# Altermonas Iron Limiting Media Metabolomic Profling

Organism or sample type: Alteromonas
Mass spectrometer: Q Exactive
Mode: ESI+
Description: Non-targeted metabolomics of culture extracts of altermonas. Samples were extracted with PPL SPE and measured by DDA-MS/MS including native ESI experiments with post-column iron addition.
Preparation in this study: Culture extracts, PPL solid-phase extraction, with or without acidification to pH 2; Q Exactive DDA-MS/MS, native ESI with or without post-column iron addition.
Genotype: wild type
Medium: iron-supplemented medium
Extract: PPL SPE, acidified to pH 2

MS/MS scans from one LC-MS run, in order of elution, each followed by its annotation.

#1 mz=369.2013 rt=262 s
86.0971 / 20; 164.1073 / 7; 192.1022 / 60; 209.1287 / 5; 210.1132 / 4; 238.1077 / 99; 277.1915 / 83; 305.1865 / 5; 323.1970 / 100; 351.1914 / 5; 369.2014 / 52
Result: Likely formula C18H28N2O6 ([M+H]+, ion C18H29N2O6+). Class: Carboxylic acids and derivatives.
Peaks:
  m/z 86.0971 C5H12N+
  m/z 164.1073 C10H14NO+
  m/z 192.1022 C11H14NO2+
  m/z 209.1287 C11H17N2O2+
  m/z 210.1132 C11H16NO3+
  m/z 238.1077 C12H16NO4+
  m/z 277.1915 C16H25N2O2+ (loss of C2H4O4)
  m/z 305.1865 C17H25N2O3+ (loss of CH2O2 + H2O)
  m/z 323.1970 C17H27N2O4+ (loss of CH2O2)
  m/z 351.1914 C18H27N2O5+ (loss of H2O)
  m/z 369.2014 C18H29N2O6+ precursor

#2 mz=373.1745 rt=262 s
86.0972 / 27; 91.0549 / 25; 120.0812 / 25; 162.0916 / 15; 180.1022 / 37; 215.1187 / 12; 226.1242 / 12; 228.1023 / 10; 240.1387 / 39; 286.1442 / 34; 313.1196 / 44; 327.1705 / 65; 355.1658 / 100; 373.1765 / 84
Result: Likely formula C20H24N2O5 ([M+H]+, ion C20H25N2O5+).
Peaks:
  m/z 86.0972 C5H12N+
  m/z 91.0549 C7H7+
  m/z 120.0812 C8H10N+
  m/z 162.0916 C10H12NO+
  m/z 180.1022 C10H14NO2+
  m/z 215.1187 C13H15N2O+
  m/z 228.1023 C14H14NO2+
  m/z 240.1387 C16H18NO+
  m/z 286.1442 C17H20NO3+ (loss of C3H5NO2)
  m/z 313.1196 C17H17N2O4+ (loss of C3H8O)
  m/z 327.1705 C19H23N2O3+ (loss of CH2O2)
  m/z 355.1658 C20H23N2O4+ (loss of H2O)
  m/z 373.1765 C20H25N2O5+ precursor

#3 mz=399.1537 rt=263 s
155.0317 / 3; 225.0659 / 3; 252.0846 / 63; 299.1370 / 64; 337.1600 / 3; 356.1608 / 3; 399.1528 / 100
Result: Likely formula C19H24N2O6 ([M+Na]+, ion C19H24N2NaO6+). This ion alone may not settle the call.
Peaks:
  m/z 155.0317 C5H8NaO4+
  m/z 225.0659 C13H9N2O2+
  m/z 252.0846 C10H15NNaO5+
  m/z 299.1370 C15H20N2NaO3+
  m/z 399.1528 C19H24N2NaO6+ precursor

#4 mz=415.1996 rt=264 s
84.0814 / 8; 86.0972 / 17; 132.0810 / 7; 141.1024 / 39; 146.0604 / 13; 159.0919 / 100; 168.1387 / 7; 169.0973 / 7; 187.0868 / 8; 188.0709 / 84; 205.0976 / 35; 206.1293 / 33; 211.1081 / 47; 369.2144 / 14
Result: Likely formula C21H26N4O5 ([M+H]+, ion C21H27N4O5+).
Structure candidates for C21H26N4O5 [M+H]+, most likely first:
  CC(C)CC1NC(=O)C(CC(=O)NC(Cc2c[nH]c3ccccc23)C(=O)O)NC1=O (in silico): 13%
  other: 87%
Peaks:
  m/z 84.0814 C5H10N+
  m/z 86.0972 C5H12N+
  m/z 132.0810 C9H10N+
  m/z 141.1024 C7H13N2O+
  m/z 146.0604 C9H8NO+
  m/z 159.0919 C10H11N2+
  m/z 168.1387 C10H18NO+
  m/z 169.0973 C8H13N2O2+
  m/z 187.0868 C11H11N2O+
  m/z 188.0709 C11H10NO2+
  m/z 205.0976 C11H13N2O2+
  m/z 206.1293 C11H16N3O+
  m/z 211.1081 C10H15N2O3+

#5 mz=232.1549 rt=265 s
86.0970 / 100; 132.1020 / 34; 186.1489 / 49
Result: Composition C11H22NO4+; not identified further.
Peaks:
  m/z 86.0970 C5H12N+
  m/z 132.1020 C6H14NO2+
  m/z 186.1489 C10H20NO2+ (loss of CH2O2)

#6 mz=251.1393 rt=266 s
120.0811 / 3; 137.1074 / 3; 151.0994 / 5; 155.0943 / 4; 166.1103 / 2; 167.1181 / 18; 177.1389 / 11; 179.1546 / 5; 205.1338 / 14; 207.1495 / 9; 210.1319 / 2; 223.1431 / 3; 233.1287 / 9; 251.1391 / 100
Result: Likely formula C13H18N2O3 ([M+H]+, ion C13H19N2O3+).
Peaks:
  m/z 120.0811 C8H10N+
  m/z 137.1074 C8H13N2+
  m/z 151.0994 C9H13NO+•
  m/z 166.1103 C9H14N2O+•
  m/z 167.1181 C9H15N2O+ (loss of C4H4O2)
  m/z 177.1389 C11H17N2+ (loss of C2H2O3)
  m/z 179.1546 C11H19N2+ (loss of C2O3)
  m/z 205.1338 C12H17N2O+ (loss of CH2O2)
  m/z 207.1495 C12H19N2O+ (loss of CO2)
  m/z 233.1287 C13H17N2O2+ (loss of H2O)
  m/z 251.1391 C13H19N2O3+ precursor

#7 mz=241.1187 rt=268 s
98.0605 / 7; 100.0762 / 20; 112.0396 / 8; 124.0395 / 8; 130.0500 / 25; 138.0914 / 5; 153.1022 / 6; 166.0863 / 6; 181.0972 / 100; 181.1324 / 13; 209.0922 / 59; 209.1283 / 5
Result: Composition C11H17N2O4+; not identified further.
Peaks:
  m/z 98.0605 C5H8NO+
  m/z 100.0762 C5H10NO+
  m/z 112.0396 C5H6NO2+
  m/z 124.0395 C6H6NO2+
  m/z 130.0500 C5H8NO3+
  m/z 138.0914 C8H12NO+
  m/z 153.1022 C8H13N2O+ (loss of C3H4O3)
  m/z 166.0863 C9H12NO2+ (loss of C2H5NO2)
  m/z 181.0972 C9H13N2O2+ (loss of C2H4O2)
  m/z 209.0922 C10H13N2O3+ (loss of CH4O)

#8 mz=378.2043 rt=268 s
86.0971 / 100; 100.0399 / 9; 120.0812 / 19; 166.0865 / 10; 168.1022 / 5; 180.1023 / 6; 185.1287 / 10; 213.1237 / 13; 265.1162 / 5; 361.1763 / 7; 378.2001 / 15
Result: Likely formula C19H27N3O5 ([M+H]+, ion C19H28N3O5+).
Peaks:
  m/z 86.0971 C5H12N+
  m/z 100.0399 C4H6NO2+
  m/z 120.0812 C8H10N+
  m/z 166.0865 C9H12NO2+
  m/z 168.1022 C9H14NO2+
  m/z 180.1023 C10H14NO2+
  m/z 185.1287 C9H17N2O2+
  m/z 213.1237 C10H17N2O3+
  m/z 361.1763 C19H25N2O5+ (loss of NH3)
  m/z 378.2001 C19H28N3O5+ precursor

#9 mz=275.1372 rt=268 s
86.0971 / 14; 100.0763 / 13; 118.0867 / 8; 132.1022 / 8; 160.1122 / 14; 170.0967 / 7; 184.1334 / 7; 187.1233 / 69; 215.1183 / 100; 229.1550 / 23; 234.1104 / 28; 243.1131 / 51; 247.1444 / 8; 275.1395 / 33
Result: Composition C13H20N2NaO3+; not identified further. This ion alone may not settle the call.
Peaks:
  m/z 86.0971 C5H12N+
  m/z 100.0763 C5H10NO+
  m/z 118.0867 C5H12NO2+
  m/z 132.1022 C6H14NO2+
  m/z 160.1122 C11H14N+
  m/z 170.0967 C12H12N+
  m/z 184.1334 C10H18NO2+ (loss of C3H2NNaO)
  m/z 187.1233 C12H15N2+ (loss of CH5NaO3)
  m/z 215.1183 C13H15N2O+ (loss of H5NaO2)
  m/z 234.1104 C11H17NNaO3+ (loss of C2H3N)
  m/z 275.1395 C13H20N2NaO3+ precursor

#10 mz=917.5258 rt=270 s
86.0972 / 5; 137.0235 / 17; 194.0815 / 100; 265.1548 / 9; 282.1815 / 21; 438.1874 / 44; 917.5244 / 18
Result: Unknown.

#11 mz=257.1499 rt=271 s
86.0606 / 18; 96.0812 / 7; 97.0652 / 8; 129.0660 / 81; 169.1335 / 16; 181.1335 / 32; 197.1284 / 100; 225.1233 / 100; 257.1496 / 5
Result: Composition C12H21N2O4+; not identified further.
Peaks:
  m/z 86.0606 C4H8NO+
  m/z 96.0812 C6H10N+
  m/z 97.0652 C6H9O+
  m/z 129.0660 C5H9N2O2+
  m/z 169.1335 C9H17N2O+ (loss of C3H4O3)
  m/z 181.1335 C10H17N2O+ (loss of C2H4O3)
  m/z 197.1284 C10H17N2O2+ (loss of C2H4O2)
  m/z 225.1233 C11H17N2O3+ (loss of CH4O)
  m/z 257.1496 C12H21N2O4+ precursor

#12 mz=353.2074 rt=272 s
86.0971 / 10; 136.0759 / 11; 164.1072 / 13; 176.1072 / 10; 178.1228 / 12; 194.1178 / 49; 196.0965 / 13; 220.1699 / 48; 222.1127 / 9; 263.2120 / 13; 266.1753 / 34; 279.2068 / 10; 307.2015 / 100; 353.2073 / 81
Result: Likely formula C18H28N2O5 ([M+H]+, ion C18H29N2O5+).
Peaks:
  m/z 86.0971 C5H12N+
  m/z 136.0759 C8H10NO+
  m/z 164.1072 C10H14NO+
  m/z 176.1072 C11H14NO+
  m/z 178.1228 C11H16NO+
  m/z 194.1178 C11H16NO2+
  m/z 196.0965 C10H14NO3+
  m/z 220.1699 C14H22NO+
  m/z 222.1127 C12H16NO3+
  m/z 263.2120 C16H27N2O+ (loss of C2H2O4)
  m/z 266.1753 C15H24NO3+ (loss of C3H5NO2)
  m/z 279.2068 C16H27N2O2+ (loss of C2H2O3)
  m/z 307.2015 C17H27N2O3+ (loss of CH2O2)
  m/z 353.2073 C18H29N2O5+ precursor

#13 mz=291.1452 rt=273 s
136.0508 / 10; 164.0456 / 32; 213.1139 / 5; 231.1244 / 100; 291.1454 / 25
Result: Best ion formula, uncertain: C14H19N4O3+. Class: Carboxylic acids and derivatives.
Peaks:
  m/z 136.0508 C6H6N3O+
  m/z 164.0456 C7H6N3O2+
  m/z 213.1139 C12H13N4+ (loss of C2H6O3)
  m/z 231.1244 C12H15N4O+ (loss of C2H4O2)
  m/z 291.1454 C14H19N4O3+ precursor

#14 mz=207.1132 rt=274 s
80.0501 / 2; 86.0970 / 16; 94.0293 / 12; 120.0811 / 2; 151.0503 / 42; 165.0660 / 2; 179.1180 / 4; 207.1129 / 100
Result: Composition C11H15N2O2+; not identified further.
Peaks:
  m/z 80.0501 C5H6N+
  m/z 86.0970 C5H12N+
  m/z 94.0293 C5H4NO+
  m/z 120.0811 C8H10N+ (loss of C3H5NO2)
  m/z 151.0503 C7H7N2O2+ (loss of C4H8)
  m/z 165.0660 C8H9N2O2+ (loss of C3H6)
  m/z 179.1180 C10H15N2O+ (loss of CO)
  m/z 207.1129 C11H15N2O2+ precursor

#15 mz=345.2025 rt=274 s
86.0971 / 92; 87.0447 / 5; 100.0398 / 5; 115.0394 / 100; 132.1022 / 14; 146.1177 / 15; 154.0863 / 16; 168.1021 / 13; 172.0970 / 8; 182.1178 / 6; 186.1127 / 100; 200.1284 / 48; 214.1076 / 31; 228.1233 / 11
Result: Likely formula C16H28N2O6 ([M+H]+, ion C16H29N2O6+).
Peaks:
  m/z 86.0971 C5H12N+
  m/z 87.0447 C4H7O2+
  m/z 100.0398 C4H6NO2+
  m/z 115.0394 C5H7O3+
  m/z 132.1022 C6H14NO2+
  m/z 146.1177 C7H16NO2+
  m/z 154.0863 C8H12NO2+
  m/z 168.1021 C9H14NO2+
  m/z 172.0970 C8H14NO3+
  m/z 182.1178 C10H16NO2+
  m/z 186.1127 C9H16NO3+
  m/z 200.1284 C10H18NO3+
  m/z 214.1076 C10H16NO4+
  m/z 228.1233 C11H18NO4+

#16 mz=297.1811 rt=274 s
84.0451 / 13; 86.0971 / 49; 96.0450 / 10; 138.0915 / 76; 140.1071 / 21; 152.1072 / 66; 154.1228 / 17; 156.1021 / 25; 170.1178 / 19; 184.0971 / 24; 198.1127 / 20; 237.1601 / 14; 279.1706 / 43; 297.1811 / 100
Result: Composition C15H25N2O4+; not identified further.
Peaks:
  m/z 84.0451 C4H6NO+
  m/z 86.0971 C5H12N+
  m/z 96.0450 C5H6NO+
  m/z 138.0915 C8H12NO+
  m/z 140.1071 C8H14NO+
  m/z 152.1072 C9H14NO+
  m/z 154.1228 C9H16NO+
  m/z 156.1021 C8H14NO2+
  m/z 170.1178 C9H16NO2+
  m/z 184.0971 C9H14NO3+
  m/z 198.1127 C10H16NO3+ (loss of C5H9NO)
  m/z 237.1601 C13H21N2O2+ (loss of C2H4O2)
  m/z 279.1706 C15H23N2O3+ (loss of H2O)
  m/z 297.1811 C15H25N2O4+ precursor

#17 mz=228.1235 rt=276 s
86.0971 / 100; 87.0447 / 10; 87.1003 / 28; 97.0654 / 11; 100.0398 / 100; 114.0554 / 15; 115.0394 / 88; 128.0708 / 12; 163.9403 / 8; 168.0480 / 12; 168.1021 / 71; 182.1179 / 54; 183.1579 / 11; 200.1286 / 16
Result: Composition C11H18NO4+; not identified further.
Peaks:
  m/z 86.0971 C5H12N+
  m/z 87.0447 C4H7O2+
  m/z 97.0654 C6H9O+
  m/z 100.0398 C4H6NO2+
  m/z 114.0554 C5H8NO2+
  m/z 115.0394 C5H7O3+
  m/z 128.0708 C6H10NO2+
  m/z 168.1021 C9H14NO2+ (loss of C2H4O2)
  m/z 182.1179 C10H16NO2+ (loss of CH2O2)
  m/z 200.1286 C10H18NO3+ (loss of CO)

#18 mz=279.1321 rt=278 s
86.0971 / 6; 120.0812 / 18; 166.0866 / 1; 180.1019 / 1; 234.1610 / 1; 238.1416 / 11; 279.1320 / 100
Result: Composition C12H20N2NaO4+; not identified further. This ion alone may not settle the call.
Peaks:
  m/z 86.0971 C5H12N+
  m/z 120.0812 C8H10N+
  m/z 166.0866 C9H12NO2+
  m/z 180.1019 C10H14NO2+ (loss of C2H6NNaO2)
  m/z 279.1320 C12H20N2NaO4+ precursor

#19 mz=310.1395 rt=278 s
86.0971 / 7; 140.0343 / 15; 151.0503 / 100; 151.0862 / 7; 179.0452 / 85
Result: Likely formula C14H19N3O5 ([M+H]+, ion C14H20N3O5+). Class: Carboxylic acids and derivatives.
Structure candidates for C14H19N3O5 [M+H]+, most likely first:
  CC(C)CC(NC(=O)CNC(=O)c1ncccc1O)C(=O)O (in silico): 17%
  CC(C)CC(NC(=O)CNC(=O)c1cccc(=O)[nH]1)C(=O)O (in silico): 3%
  other: 80%
Peaks:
  m/z 86.0971 C5H12N+
  m/z 140.0343 C6H6NO3+
  m/z 151.0503 C7H7N2O2+
  m/z 151.0862 C8H11N2O+
  m/z 179.0452 C8H7N2O3+

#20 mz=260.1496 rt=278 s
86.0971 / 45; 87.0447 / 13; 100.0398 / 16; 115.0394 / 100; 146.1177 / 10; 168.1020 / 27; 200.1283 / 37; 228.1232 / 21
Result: Likely formula C12H21NO5 ([M+H]+, ion C12H22NO5+).
Structure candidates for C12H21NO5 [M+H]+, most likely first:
  CCC(C)C(NC(=O)CCC(=O)OC)C(=O)OC: 45%
  other: 55%
Peaks:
  m/z 86.0971 C5H12N+
  m/z 87.0447 C4H7O2+
  m/z 100.0398 C4H6NO2+
  m/z 115.0394 C5H7O3+
  m/z 146.1177 C7H16NO2+
  m/z 168.1020 C9H14NO2+ (loss of C3H8O3)
  m/z 200.1283 C10H18NO3+ (loss of C2H4O2)
  m/z 228.1232 C11H18NO4+ (loss of CH4O)

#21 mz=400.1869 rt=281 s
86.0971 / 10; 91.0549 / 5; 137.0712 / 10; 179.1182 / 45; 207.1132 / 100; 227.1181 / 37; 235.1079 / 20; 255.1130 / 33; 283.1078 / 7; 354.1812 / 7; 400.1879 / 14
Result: Best ion formula, uncertain: C21H26N3O5+.
Peaks:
  m/z 86.0971 C5H12N+
  m/z 91.0549 C7H7+
  m/z 137.0712 C7H9N2O+
  m/z 179.1182 C10H15N2O+
  m/z 207.1132 C11H15N2O2+
  m/z 227.1181 C14H15N2O+
  m/z 235.1079 C12H15N2O3+
  m/z 255.1130 C15H15N2O2+
  m/z 283.1078 C16H15N2O3+
  m/z 354.1812 C20H24N3O3+ (loss of CH2O2)
  m/z 400.1879 C21H26N3O5+ precursor

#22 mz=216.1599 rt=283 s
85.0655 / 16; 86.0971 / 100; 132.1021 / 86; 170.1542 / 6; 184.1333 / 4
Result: Likely formula C11H21NO3 ([M+H]+, ion C11H22NO3+).
Structure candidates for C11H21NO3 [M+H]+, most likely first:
  4-methyl-2-(3-methylbutanoylamino)pentanoic acid, CC(C)CC(=O)NC(CC(C)C)C(=O)O (in silico): 5%
  4-methyl-2-(2-methylbutanoylamino)pentanoic acid, CCC(C)C(=O)NC(CC(C)C)C(=O)O: 5%
  other: 90%
Peaks:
  m/z 85.0655 C5H9O+
  m/z 86.0971 C5H12N+
  m/z 132.1021 C6H14NO2+ (loss of C5H8O)
  m/z 170.1542 C10H20NO+ (loss of CH2O2)
  m/z 184.1333 C10H18NO2+ (loss of CH4O)

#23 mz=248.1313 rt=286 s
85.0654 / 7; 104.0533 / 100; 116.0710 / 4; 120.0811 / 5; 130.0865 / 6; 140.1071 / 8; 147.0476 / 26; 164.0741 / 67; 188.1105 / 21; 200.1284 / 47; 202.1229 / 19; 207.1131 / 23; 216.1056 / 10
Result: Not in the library, but it fragments like Met-C5:0 (CCCCC(=O)NC(CCSC)C(=O)O) offset by +14.0157 = +CH2. (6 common, 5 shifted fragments) Ion C11H22NO3S+, neutral C11H21NO3S. Most simply one more CH2 (methylated form or homolog), position undetermined. The scaffold is a hypothesis.
Peaks:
  m/z 85.0654 C5H9O+
  m/z 104.0533 C4H10NS+
  m/z 116.0710 C5H10NO2+
  m/z 130.0865 C6H12NO2+
  m/z 140.1071 C8H14NO+
  m/z 147.0476 C6H11O2S+
  m/z 164.0741 C6H14NO2S+ (loss of C5H8O)
  m/z 188.1105 C9H18NOS+ (loss of C2H4O2)
  m/z 200.1284 C10H18NO3+ (loss of CH4S)
  m/z 216.1056 C10H18NO2S+ (loss of CH4O)

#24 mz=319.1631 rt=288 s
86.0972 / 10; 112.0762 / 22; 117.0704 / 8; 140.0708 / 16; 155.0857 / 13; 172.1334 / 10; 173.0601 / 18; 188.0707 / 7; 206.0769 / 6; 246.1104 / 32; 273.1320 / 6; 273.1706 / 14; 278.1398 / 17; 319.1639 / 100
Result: Composition C15H24N2NaO4+; not identified further. This ion alone may not settle the call.
Peaks:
  m/z 86.0972 C5H12N+
  m/z 112.0762 C6H10NO+
  m/z 117.0704 C9H9+
  m/z 140.0708 C7H10NO2+
  m/z 155.0857 C12H11+
  m/z 172.1334 C9H18NO2+
  m/z 173.0601 C11H9O2+
  m/z 246.1104 C12H17NNaO3+ (loss of C3H7NO)
  m/z 278.1398 C15H20NO4+ (loss of H4NNa)
  m/z 319.1639 C15H24N2NaO4+ precursor

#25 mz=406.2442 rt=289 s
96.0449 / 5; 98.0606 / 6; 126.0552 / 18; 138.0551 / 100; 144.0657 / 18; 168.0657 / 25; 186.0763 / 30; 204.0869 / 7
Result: Likely formula C19H35NO8 ([M+H]+, ion C19H36NO8+).
Peaks:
  m/z 96.0449 C5H6NO+
  m/z 98.0606 C5H8NO+
  m/z 126.0552 C6H8NO2+
  m/z 138.0551 C7H8NO2+
  m/z 144.0657 C6H10NO3+
  m/z 168.0657 C8H10NO3+
  m/z 186.0763 C8H12NO4+
  m/z 204.0869 C8H14NO5+

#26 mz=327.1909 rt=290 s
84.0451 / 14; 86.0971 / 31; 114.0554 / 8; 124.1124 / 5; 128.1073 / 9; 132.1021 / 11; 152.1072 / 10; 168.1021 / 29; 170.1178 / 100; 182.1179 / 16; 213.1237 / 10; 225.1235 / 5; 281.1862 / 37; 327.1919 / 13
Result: Likely formula C16H26N2O5 ([M+H]+, ion C16H27N2O5+).
Peaks:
  m/z 84.0451 C4H6NO+
  m/z 86.0971 C5H12N+
  m/z 114.0554 C5H8NO2+
  m/z 124.1124 C8H14N+
  m/z 128.1073 C7H14NO+
  m/z 132.1021 C6H14NO2+
  m/z 152.1072 C9H14NO+
  m/z 168.1021 C9H14NO2+
  m/z 170.1178 C9H16NO2+
  m/z 182.1179 C10H16NO2+
  m/z 213.1237 C10H17N2O3+
  m/z 225.1235 C11H17N2O3+
  m/z 281.1862 C15H25N2O3+ (loss of CH2O2)
  m/z 327.1919 C16H27N2O5+ precursor

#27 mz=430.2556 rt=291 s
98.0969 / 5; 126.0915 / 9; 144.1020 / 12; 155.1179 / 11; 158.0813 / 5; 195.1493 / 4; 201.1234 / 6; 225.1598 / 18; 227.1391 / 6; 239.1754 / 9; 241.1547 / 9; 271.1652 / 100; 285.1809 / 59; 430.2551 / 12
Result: Likely formula C20H35N3O7 ([M+H]+, ion C20H36N3O7+).
Peaks:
  m/z 98.0969 C6H12N+
  m/z 126.0915 C7H12NO+
  m/z 144.1020 C7H14NO2+
  m/z 155.1179 C8H15N2O+
  m/z 158.0813 C7H12NO3+
  m/z 195.1493 C11H19N2O+
  m/z 201.1234 C9H17N2O3+
  m/z 225.1598 C12H21N2O2+
  m/z 227.1391 C11H19N2O3+
  m/z 239.1754 C13H23N2O2+
  m/z 241.1547 C12H21N2O3+
  m/z 271.1652 C13H23N2O4+
  m/z 285.1809 C14H25N2O4+
  m/z 430.2551 C20H36N3O7+ precursor

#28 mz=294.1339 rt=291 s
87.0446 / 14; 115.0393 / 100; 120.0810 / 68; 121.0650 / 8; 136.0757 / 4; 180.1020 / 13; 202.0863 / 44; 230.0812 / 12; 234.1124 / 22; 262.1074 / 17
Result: Composition C15H20NO5+; not identified further.
Peaks:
  m/z 87.0446 C4H7O2+
  m/z 115.0393 C5H7O3+
  m/z 120.0810 C8H10N+
  m/z 121.0650 C8H9O+
  m/z 136.0757 C8H10NO+
  m/z 180.1020 C10H14NO2+
  m/z 202.0863 C12H12NO2+ (loss of C3H8O3)
  m/z 230.0812 C13H12NO3+ (loss of C2H8O2)
  m/z 234.1124 C13H16NO3+ (loss of C2H4O2)
  m/z 262.1074 C14H16NO4+ (loss of CH4O)

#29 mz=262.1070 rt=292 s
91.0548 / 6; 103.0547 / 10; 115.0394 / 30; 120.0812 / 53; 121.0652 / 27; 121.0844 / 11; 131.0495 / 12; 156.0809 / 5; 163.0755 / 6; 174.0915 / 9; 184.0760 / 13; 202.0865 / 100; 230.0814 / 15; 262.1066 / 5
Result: Composition C14H16NO4+; not identified further.
Peaks:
  m/z 91.0548 C7H7+
  m/z 103.0547 C8H7+
  m/z 115.0394 C5H7O3+
  m/z 120.0812 C8H10N+
  m/z 121.0652 C8H9O+
  m/z 131.0495 C9H7O+
  m/z 156.0809 C11H10N+
  m/z 163.0755 C10H11O2+ (loss of C4H5NO2)
  m/z 174.0915 C11H12NO+ (loss of C3H4O3)
  m/z 184.0760 C12H10NO+ (loss of C2H6O3)
  m/z 202.0865 C12H12NO2+ (loss of C2H4O2)
  m/z 230.0814 C13H12NO3+ (loss of CH4O)
  m/z 262.1066 C14H16NO4+ precursor

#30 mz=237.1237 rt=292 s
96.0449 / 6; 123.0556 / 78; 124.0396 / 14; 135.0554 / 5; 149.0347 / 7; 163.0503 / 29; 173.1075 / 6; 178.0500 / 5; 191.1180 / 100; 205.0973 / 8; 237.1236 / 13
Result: Composition C12H17N2O3+; not identified further. Class: Carboxylic acids and derivatives.
Peaks:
  m/z 96.0449 C5H6NO+
  m/z 123.0556 C6H7N2O+
  m/z 124.0396 C6H6NO2+
  m/z 135.0554 C7H7N2O+
  m/z 149.0347 C7H5N2O2+ (loss of C5H12O)
  m/z 163.0503 C8H7N2O2+ (loss of C4H10O)
  m/z 173.1075 C11H13N2+ (loss of CH2O2 + H2O)
  m/z 178.0500 C9H8NO3+ (loss of C3H9N)
  m/z 191.1180 C11H15N2O+ (loss of CH2O2)
  m/z 205.0973 C11H13N2O2+ (loss of CH4O)
  m/z 237.1236 C12H17N2O3+ precursor

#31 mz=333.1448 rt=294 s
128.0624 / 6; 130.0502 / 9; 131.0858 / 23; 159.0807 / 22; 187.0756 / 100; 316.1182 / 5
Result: Composition C17H21N2O5+; not identified further.
Peaks:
  m/z 130.0502 C5H8NO3+
  m/z 131.0858 C10H11+
  m/z 159.0807 C11H11O+
  m/z 187.0756 C12H11O2+
  m/z 316.1182 C17H18NO5+ (loss of NH3)

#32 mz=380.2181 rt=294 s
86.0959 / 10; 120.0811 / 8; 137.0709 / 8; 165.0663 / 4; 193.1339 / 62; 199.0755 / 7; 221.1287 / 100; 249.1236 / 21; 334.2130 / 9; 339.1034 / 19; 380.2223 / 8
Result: Composition C19H30N3O5+; not identified further. Class: Carboxylic acids and derivatives.
Peaks:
  m/z 86.0959 C5H12N+
  m/z 120.0811 C8H10N+
  m/z 137.0709 C7H9N2O+
  m/z 165.0663 C8H9N2O2+
  m/z 193.1339 C11H17N2O+
  m/z 199.0755 C13H11O2+
  m/z 221.1287 C12H17N2O2+
  m/z 249.1236 C13H17N2O3+
  m/z 334.2130 C18H28N3O3+ (loss of CH2O2)
  m/z 380.2223 C19H30N3O5+ precursor

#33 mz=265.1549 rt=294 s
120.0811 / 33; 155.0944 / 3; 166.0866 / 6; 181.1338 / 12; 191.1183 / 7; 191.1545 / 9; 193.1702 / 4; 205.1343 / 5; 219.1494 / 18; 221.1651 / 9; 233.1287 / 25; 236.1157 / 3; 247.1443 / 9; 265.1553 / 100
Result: Likely formula C14H20N2O3 ([M+H]+, ion C14H21N2O3+).
Peaks:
  m/z 120.0811 C8H10N+
  m/z 166.0866 C9H12NO2+ (loss of C5H9NO)
  m/z 181.1338 C10H17N2O+ (loss of C4H4O2)
  m/z 191.1183 C11H15N2O+ (loss of C3H6O2)
  m/z 191.1545 C12H19N2+ (loss of C2H2O3)
  m/z 193.1702 C12H21N2+ (loss of C2O3)
  m/z 205.1343 C12H17N2O+ (loss of C2H4O2)
  m/z 219.1494 C13H19N2O+ (loss of CH2O2)
  m/z 221.1651 C13H21N2O+ (loss of CO2)
  m/z 233.1287 C13H17N2O2+ (loss of CH4O)
  m/z 236.1157 C12H16N2O3+•
  m/z 247.1443 C14H19N2O2+ (loss of H2O)
  m/z 265.1553 C14H21N2O3+ precursor
